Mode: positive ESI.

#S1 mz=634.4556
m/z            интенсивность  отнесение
112.8995       0.02
112.9623       0.02
121.0651       0.20           C8H9O+
131.0717       0.04           C6H11O3+
133.0865       1.00           C6H13O3+
147.0813       0.08           C10H11O+
149.0976       0.08           C10H13O+
163.1135       0.04
165.0920       0.23           C10H13O2+
167.1077       0.03
168.2120       0.02
175.0982       0.05           C8H15O4+
177.1129       0.29           C8H17O4+
184.0753       0.04
209.1190       0.07           C12H17O3+
211.1344       0.04
247.2066       0.46           C17H27O+
273.2241       0.05
289.2552       0.03
291.2333       0.68           C19H31O2+
335.2640       0.05
507.2718       0.02
Interpretation: [M+NH4]+ of C33H60O10: Nonoxynol-9, CCCCCCCCCc1ccc(OCCOCCOCCOCCOCCOCCOCCOCCOCCO)cc1, or an isomer much like it. (p = 0.99). Eluted at 417 s.
Structure candidates for C33H60O10 [M+NH4]+, most likely first: Nonoxynol-9, CCCCCCCCCc1ccc(OCCOCCOCCOCCOCCOCCOCCOCCOCCO)cc1 (0.38); CCC(C)CC(C)(CC)c1ccc(OCCOCCOCCOCCOCCOCCOCCOCCOCCO)cc1 (0.06); CCC(C)CCC(CC)c1ccc(OCCOCCOCCOCCOCCOCCOCCOCCOCCO)cc1 (0.05); CCCCCCC(C)(C)c1ccc(OCCOCCOCCOCCOCCOCCOCCOCCOCCO)cc1 (0.04); other (0.47)

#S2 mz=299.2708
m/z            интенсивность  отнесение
99.0922        1.00           C5H11N2+
100.0762       0.50           C5H10NO+
117.1028       0.48           C5H13N2O+
240.2336       0.52           C15H30NO+
254.2493       0.06           C16H32NO+
271.2759       0.44           C16H35N2O+
281.2602       0.06           C17H33N2O+
299.2711       0.15           precursor
Interpretation: C17H35N2O2+; most likely C17H34N2O2 as [M+H]+. No structure assigned. (p = 0.94). Eluted at 354 s.
Structure candidates for C17H34N2O2 [M+H]+, most likely first: CCCCCCCCCCCC(=O)NCCCN(C)C=O (in silico) (0.08); CCCCCCCCCCCC(=O)NCCCCNC=O (in silico) (0.03); other (0.89)

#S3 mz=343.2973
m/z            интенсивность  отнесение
105.0336       0.15           C7H5O+
149.9104       0.02
157.0213       0.02
225.8647       0.02
240.2332       1.00           C15H30NO+
282.2438       0.28           C17H32NO2+
283.2750       0.03
296.0092       0.02
327.2509       0.02
343.2975       0.27           precursor
Interpretation: Composition C19H39N2O3+; not identified further. (p = 1.00). Eluted at 274 s.

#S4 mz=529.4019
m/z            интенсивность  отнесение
104.1075       0.58           C5H14NO+
184.0499       0.02
184.0742       1.00           C9H12O4+•
184.1027       0.02
258.1115       0.03
346.3348       0.03
511.3911       0.10           C32H51N2O3+
529.4019       0.29           precursor
Interpretation: The ion is best explained as C32H53N2O4+. Eluted at 480 s.

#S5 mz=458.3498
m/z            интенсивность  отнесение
111.0917       0.03
121.0655       0.60           C8H9O+
133.0867       0.95
136.9273       0.03
147.0812       0.08           C10H11O+
165.0919       0.90           C10H13O2+
177.1132       0.20
209.1180       0.40           C12H17O3+
225.0458       0.03
227.1290       0.15           C12H19O4+
234.7694       0.04
247.2073       0.35           C17H27O+
271.1557       0.11           C14H23O5+
291.2336       0.48
315.1820       1.00           C16H27O6+
321.0523       0.03
324.0198       0.03
325.3403       0.03
441.3208       0.05
Interpretation: C25H48NO6+; most likely C25H44O6 as [M+NH4]+. No structure assigned. Likely class: Benzene and substituted derivatives. (p = 1.00). Eluted at 416 s.
Structure candidates for C25H44O6 [M+NH4]+, most likely first: CCCCCCC(C)(C)c1ccc(OCCOCCOCCOCCOCCO)cc1 (0.43); CCCCCCCCCc1ccc(OCCOCCOCCOCCOCCO)cc1 (0.11); CCCCCC(C)(CC)c1ccc(OCCOCCOCCOCCOCCO)cc1 (0.04); CCC(C)CCC(CC)c1ccc(OCCOCCOCCOCCOCCO)cc1 (0.04); other (0.38)

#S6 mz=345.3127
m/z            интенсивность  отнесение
97.8649        0.01
102.0918       0.06           C5H12NO+
104.9927       0.06
119.1186       0.10           C5H15N2O+
133.0370       0.01
138.0838       0.01
174.1896       0.01
175.0904       0.01
235.2206       0.01
262.9846       0.03
266.2490       0.10           C17H32NO+
284.2597       1.00           C17H34NO2+
327.3028       0.07           C19H39N2O2+
345.3141       0.12           precursor
Interpretation: Ion formula probably C19H41N2O3+. (p = 0.54). Eluted at 283 s.
Structure candidates for C19H40N2O3 [M+H]+, most likely first: C[N+](C)([O-])CCCNC(=O)CCCCCCCCCCCCCO (in silico) (0.13); other (0.87)

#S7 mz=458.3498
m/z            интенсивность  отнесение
93.0703        0.02           C7H9+
95.0498        0.01           C6H7O+
121.0655       0.61           C8H9O+
133.0867       1.00
147.0814       0.11           C10H11O+
149.0966       0.03
163.1137       0.02
165.0919       0.78           C10H13O2+
167.1076       0.01
177.1134       0.17
209.1185       0.36           C12H17O3+
221.1403       0.02
227.1294       0.09           C12H19O4+
247.2070       0.28           C17H27O+
253.1444       0.02
271.1554       0.08           C14H23O5+
291.2336       0.39
315.1819       0.99           C16H27O6+
335.2605       0.04
441.3232       0.06
Interpretation: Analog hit: MG 18:3 | [M+NH4]+ | delta +88.0524 | +C4H8O2. (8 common, 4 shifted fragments) So [M+NH4]+ of C25H44O6. The formula is firmer than the structure. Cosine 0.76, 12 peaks. Eluted at 425 s.

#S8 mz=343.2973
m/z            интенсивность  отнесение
137.0004       0.03
143.9110       0.02
240.2334       1.00           C15H30NO+
255.2863       0.02
264.2350       0.05
271.7223       0.03
282.2438       0.77           C17H32NO2+
282.2715       0.03
324.0280       0.03
325.2901       0.07
343.3008       0.32           precursor
Interpretation: Composition C19H39N2O3+; not identified further. (p = 1.00). Eluted at 285 s.

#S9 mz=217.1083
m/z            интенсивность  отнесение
111.0449       0.12           C6H7O2+
155.0711       0.37           C8H11O3+
162.0570       0.03
173.0814       0.31           C8H13O4+
199.0966       0.05           C10H15O4+
217.1075       1.00           precursor
Interpretation: Formula C10H16O5 ([M+H]+), rings plus double bonds: 3. No structure assigned. Eluted at 104 s.

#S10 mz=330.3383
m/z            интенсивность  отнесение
156.9952       0.06
175.0189       0.02
177.9297       0.03
186.2330       0.08
189.0644       0.16
201.1543       0.05
248.1754       0.10
253.1004       0.04
255.1147       0.06
258.1037       0.08
259.0812       0.07
268.2785       0.05
269.3208       1.00           C19H41+
271.0399       0.04
295.3199       0.12
302.2686       0.19
312.2844       0.19
313.2763       0.16
Interpretation: Composition C20H44NO2+; not identified further. (p = 0.94). Eluted at 110 s.
Structure candidates for C20H40O2 [M+NH4]+, most likely first: eicosanoate, CCCCCCCCCCCCCCCCCCCC(=O)O (0.17); ethyl stearate, CCCCCCCCCCCCCCCCCC(=O)OCC (0.04); other (0.79)

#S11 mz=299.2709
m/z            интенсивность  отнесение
99.0921        1.00           C5H11N2+
100.0761       0.54           C5H10NO+
117.1028       0.48           C5H13N2O+
240.2334       0.50           C15H30NO+
254.2492       0.07           C16H32NO+
271.2757       0.45           C16H35N2O+
281.2603       0.06           C17H33N2O+
299.2707       0.22           precursor
Interpretation: C17H35N2O2+; most likely C17H34N2O2 as [M+H]+. No structure assigned. (p = 0.94). Eluted at 344 s.
Structure candidates for C17H34N2O2 [M+H]+, most likely first: CCCCCCCCCCCC(=O)NCCCN(C)C=O (in silico) (0.08); CCCCCCCCCCCC(=O)NCCCCNC=O (in silico) (0.03); other (0.89)

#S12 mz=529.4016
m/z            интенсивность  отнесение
104.1075       0.44           C5H14NO+
105.1107       0.01
184.0457       0.01
184.0743       1.00           C9H12O4+•
184.0987       0.01
185.0779       0.04
258.1115       0.02
346.3351       0.02
511.3914       0.10           C32H51N2O3+
512.3952       0.02
529.4020       0.18           precursor
Interpretation: The ion is best explained as C32H53N2O4+. Eluted at 476 s.

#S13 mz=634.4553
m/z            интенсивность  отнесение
121.0649       0.13           C8H9O+
128.9527       0.04
131.0703       0.07           C6H11O3+
133.0865       1.00           C6H13O3+
147.0809       0.10           C10H11O+
149.0963       0.05           C10H13O+
163.1119       0.08           C11H15O+
165.0917       0.23           C10H13O2+
175.0974       0.05           C8H15O4+
177.1131       0.33           C8H17O4+
209.1173       0.10           C12H17O3+
247.2070       0.48           C17H27O+
273.2225       0.05           C19H29O+
291.2337       0.71           C19H31O2+
303.2010       0.04
335.2617       0.05
336.9295       0.04
337.9791       0.04
438.8019       0.04
Interpretation: [M+NH4]+ of C33H60O10: Nonoxynol-9, CCCCCCCCCc1ccc(OCCOCCOCCOCCOCCOCCOCCOCCOCCO)cc1, or an isomer much like it. (p = 1.00). Eluted at 375 s.
Structure candidates for C33H60O10 [M+NH4]+, most likely first: Nonoxynol-9, CCCCCCCCCc1ccc(OCCOCCOCCOCCOCCOCCOCCOCCOCCO)cc1 (0.38); CCC(C)CC(C)(CC)c1ccc(OCCOCCOCCOCCOCCOCCOCCOCCOCCO)cc1 (0.06); CCC(C)CCC(CC)c1ccc(OCCOCCOCCOCCOCCOCCOCCOCCOCCO)cc1 (0.05); CCCCCCC(C)(C)c1ccc(OCCOCCOCCOCCOCCOCCOCCOCCOCCO)cc1 (0.04); other (0.47)

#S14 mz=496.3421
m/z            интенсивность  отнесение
104.1075       0.53           C5H14NO+
184.0744       1.00           C5H15NO4P+
184.1063       0.01
258.1116       0.03
313.2746       0.03
419.2564       0.01
478.3319       0.10           C24H49NO6P+
496.3426       0.20           precursor
Interpretation: Lipid: LPC 16:0 (C24H50NO7P, [M+H]+). The spectrum gives chain length, not branching or attachment site. Eluted at 472 s.

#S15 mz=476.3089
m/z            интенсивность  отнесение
100.0106       0.02
115.0568       0.21
131.0702       0.04
133.0867       1.00           C6H13O3+ (*CCOCCOCCO)
159.0831       0.15
175.0965       0.03
177.1131       0.28           C8H17O4+ (*CCOCCOCCOCCO)
200.0447       0.01
203.0491       0.02
203.1098       0.08
221.1393       0.03
239.1513       0.03
337.0153       0.02
437.8125       0.01
446.3638       0.02
459.2810       0.05           C20H43O11+
Interpretation: [M+NH4]+ of C20H42O11: decaethylene glycol, OCCOCCOCCOCCOCCOCCOCCOCCOCCOCCO. Likely class: Organooxygen compounds. (p = 0.91). Eluted at 147 s.
Structure candidates for C20H42O11 [M+NH4]+, most likely first: decaethylene glycol, OCCOCCOCCOCCOCCOCCOCCOCCOCCOCCO (0.91); other (0.09)

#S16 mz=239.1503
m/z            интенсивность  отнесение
133.0867       1.00           C6H13O3+ (*CCOCCOCCO)
151.0975       0.10           C6H15O4+ (*OCCOCCOCCO)
174.1669       0.02
177.1129       0.11           C8H17O4+ (*CCOCCOCCOCCO)
178.7831       0.02
195.1232       0.11           C8H19O5+
239.1497       0.19           precursor
Interpretation: [M+H]+ of C10H22O6: pentaethylene glycol, OCCOCCOCCOCCOCCO. (p = 0.93). Eluted at 149 s.
Structure candidates for C10H22O6 [M+H]+, most likely first: pentaethylene glycol, OCCOCCOCCOCCOCCO (0.93); other (0.07)

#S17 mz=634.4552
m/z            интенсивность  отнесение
117.0912       0.03
121.0655       0.16           C8H9O+
131.0710       0.07           C6H11O3+
133.0867       1.00           C6H13O3+
147.0812       0.10           C10H11O+
149.0972       0.07           C10H13O+
163.1137       0.05
165.0919       0.24           C10H13O2+
175.0974       0.05           C8H15O4+
177.1134       0.22           C8H17O4+
191.1075       0.05           C12H15O2+
193.1223       0.03
209.1190       0.08           C12H17O3+
211.1334       0.03
221.1388       0.04           C10H21O5+
247.2071       0.42           C17H27O+
273.2236       0.07
289.2542       0.03
291.2337       0.69           C19H31O2+
335.2598       0.04           C21H35O3+
359.2048       0.03
634.4639       0.02
Interpretation: [M+NH4]+ of C33H60O10: Nonoxynol-9, CCCCCCCCCc1ccc(OCCOCCOCCOCCOCCOCCOCCOCCOCCO)cc1, or an isomer much like it. (p = 1.00). Eluted at 406 s.
Structure candidates for C33H60O10 [M+NH4]+, most likely first: Nonoxynol-9, CCCCCCCCCc1ccc(OCCOCCOCCOCCOCCOCCOCCOCCOCCO)cc1 (0.38); CCC(C)CC(C)(CC)c1ccc(OCCOCCOCCOCCOCCOCCOCCOCCOCCO)cc1 (0.06); CCC(C)CCC(CC)c1ccc(OCCOCCOCCOCCOCCOCCOCCOCCOCCO)cc1 (0.05); CCCCCCC(C)(C)c1ccc(OCCOCCOCCOCCOCCOCCOCCOCCOCCO)cc1 (0.04); other (0.47)

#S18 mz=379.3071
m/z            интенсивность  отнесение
91.0652        0.03
92.8950        0.03
105.9173       0.03
105.9323       0.02
112.0447       0.03
112.0676       0.02
117.0914       0.03
119.0012       0.03
122.9104       0.03
133.0866       1.00           C6H13O3+
141.1638       0.05           C10H21+
151.0976       0.11           C6H15O4+
154.9464       0.03
160.0428       0.03
177.1135       0.16           C8H17O4+
195.1229       0.08           C8H19O5+
239.1520       0.14
252.1062       0.03
318.2218       0.05
339.3392       0.03
356.2224       0.03
373.0047       0.03
Interpretation: Composition C20H43O6+; not identified further. This ion alone may not settle the call. (p = 0.96). Eluted at 379 s.

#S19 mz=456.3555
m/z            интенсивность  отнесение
113.1327       0.08           C8H17+
117.0915       0.07           C6H13O2+
127.0856       0.03
133.0866       1.00           C6H13O3+
157.1592       0.12           C10H21O+
167.0250       0.03
177.1132       0.42           C8H17O4+
190.9822       0.03
194.2489       0.03
201.1857       0.18           C12H25O2+
239.1507       0.03
245.2120       0.06           C14H29O3+
280.9055       0.04
283.1754       0.05
295.7161       0.03
306.7318       0.03
327.2010       0.08
371.1643       0.23
375.2697       0.03
439.3260       0.09
Interpretation: C22H50NO8+; most likely C22H46O8 as [M+NH4]+. No structure assigned. (p = 0.98). Eluted at 285 s.
Structure candidates for C22H46O8 [M+NH4]+, most likely first: CCCCCCCCOCCOCCOCCOCCOCCOCCOCCO (0.30); CCCCC(CC)COCCOCCOCCOCCOCCOCCOCCO (0.04); other (0.66)

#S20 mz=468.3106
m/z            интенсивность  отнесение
102.1281       0.03
104.1075       0.56           C5H14NO+
184.0743       1.00           C5H15NO4P+
258.1114       0.02
285.2437       0.03
391.2260       0.01
450.3001       0.09           C22H45NO6P+
468.3111       0.27           precursor
Interpretation: Level 3: LPC 14:0 | C22H46NO7P | [M+H]+. Eluted at 379 s.

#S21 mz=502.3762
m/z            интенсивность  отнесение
121.0652       0.40           C8H9O+
133.0865       1.00
147.0813       0.11           C10H11O+
163.1128       0.06           C11H15O+
165.0917       0.56           C10H13O2+
177.1132       0.22
191.1078       0.03
202.8311       0.02
209.1181       0.22           C12H17O3+
247.2069       0.37           C17H27O+
250.1922       0.02
264.2700       0.04           C18H34N+
271.1556       0.04
273.2226       0.05           C19H29O+
291.2333       0.58
292.0234       0.02
315.1822       0.06           C16H27O6+
335.2601       0.02
359.2080       0.41           C18H31O7+
461.1499       0.02
477.9967       0.02
485.3489       0.09           C27H49O7+
Interpretation: Composition C27H52NO7+; not identified further. (p = 1.00). Eluted at 438 s.

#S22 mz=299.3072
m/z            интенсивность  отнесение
268.2210       0.01
268.2650       1.00           C17H34NO+
282.2808       0.16           C18H36NO+
299.3073       0.75           precursor
Interpretation: C18H39N2O+; most likely C18H38N2O as [M+H]+. No structure assigned. (p = 1.00). Eluted at 433 s.
Structure candidates for C18H38N2O [M+H]+, most likely first: N-[3-(methylamino)propyl]tetradecanamide, CCCCCCCCCCCCCC(=O)NCCCNC (0.39); other (0.61)

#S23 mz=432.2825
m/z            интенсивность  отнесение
91.8822        0.01
115.0566       0.17
131.0704       0.02
133.0867       1.00           C6H13O3+ (*CCOCCOCCO)
152.9252       0.01
159.0828       0.12
177.1130       0.25           C8H17O4+ (*CCOCCOCCOCCO)
203.1100       0.05
221.1389       0.03
239.1488       0.01
283.1757       0.02
327.2004       0.02
371.2282       0.04
415.2551       0.13           C18H39O10+
Interpretation: [M+NH4]+ of C18H38O10: Nonaethylene glycol, OCCOCCOCCOCCOCCOCCOCCOCCOCCO. Likely class: Organooxygen compounds. (p = 0.90). Eluted at 146 s.
Structure candidates for C18H38O10 [M+NH4]+, most likely first: Nonaethylene glycol, OCCOCCOCCOCCOCCOCCOCCOCCOCCO (0.90); other (0.10)

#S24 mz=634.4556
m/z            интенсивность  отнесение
121.0653       0.14           C8H9O+
131.0719       0.06
133.0866       1.00           C6H13O3+
147.0817       0.12           C10H11O+
158.1888       0.03
165.0917       0.19           C10H13O2+
167.1073       0.03
175.0980       0.03
177.1132       0.18           C8H17O4+
184.0754       0.11
191.1081       0.05           C12H15O2+
209.1176       0.13           C12H17O3+
221.1390       0.05           C10H21O5+
221.7791       0.03
247.2070       0.40           C17H27O+
271.8844       0.04
273.2230       0.05           C19H29O+
291.2333       0.77           C19H31O2+
335.2606       0.03
362.2720       0.03
438.8603       0.03
493.3107       0.03
Interpretation: [M+NH4]+ of C33H60O10: Nonoxynol-9, CCCCCCCCCc1ccc(OCCOCCOCCOCCOCCOCCOCCOCCOCCO)cc1, or an isomer much like it. (p = 0.99). Eluted at 452 s.
Structure candidates for C33H60O10 [M+NH4]+, most likely first: Nonoxynol-9, CCCCCCCCCc1ccc(OCCOCCOCCOCCOCCOCCOCCOCCOCCO)cc1 (0.37); CCC(C)CC(C)(CC)c1ccc(OCCOCCOCCOCCOCCOCCOCCOCCOCCO)cc1 (0.06); CCC(C)CCC(CC)c1ccc(OCCOCCOCCOCCOCCOCCOCCOCCOCCO)cc1 (0.05); CCCCCCC(C)(C)c1ccc(OCCOCCOCCOCCOCCOCCOCCOCCOCCO)cc1 (0.04); other (0.48)

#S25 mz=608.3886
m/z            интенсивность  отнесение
117.0911       0.03
127.1503       0.03
131.0706       0.06           C6H11O3+
133.0866       1.00           C6H13O3+ (*CCOCCOCCO)
137.9865       0.02
164.8349       0.02
177.1132       0.25           C8H17O4+ (*CCOCCOCCOCCO)
184.0747       0.03
198.1940       0.03
277.1667       0.03
318.0262       0.03
368.3307       0.03
399.8041       0.03
399.9736       0.03
443.2784       0.03
594.4251       0.03
Interpretation: [M+NH4]+ of C26H54O14: HO-PEG13-OH, OCCOCCOCCOCCOCCOCCOCCOCCOCCOCCOCCOCCOCCO. Likely class: Organooxygen compounds. (p = 0.90). Eluted at 138 s.
Structure candidates for C26H54O14 [M+NH4]+, most likely first: HO-PEG13-OH, OCCOCCOCCOCCOCCOCCOCCOCCOCCOCCOCCOCCOCCO (0.90); other (0.10)

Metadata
Sample origin: Homo sapiens
Acquired on: LTQ Orbitrap Velos
Run details: time: 48 h; material: cells; treatment: viral protein orf8 plasmid; strain: HEK293T
Dataset: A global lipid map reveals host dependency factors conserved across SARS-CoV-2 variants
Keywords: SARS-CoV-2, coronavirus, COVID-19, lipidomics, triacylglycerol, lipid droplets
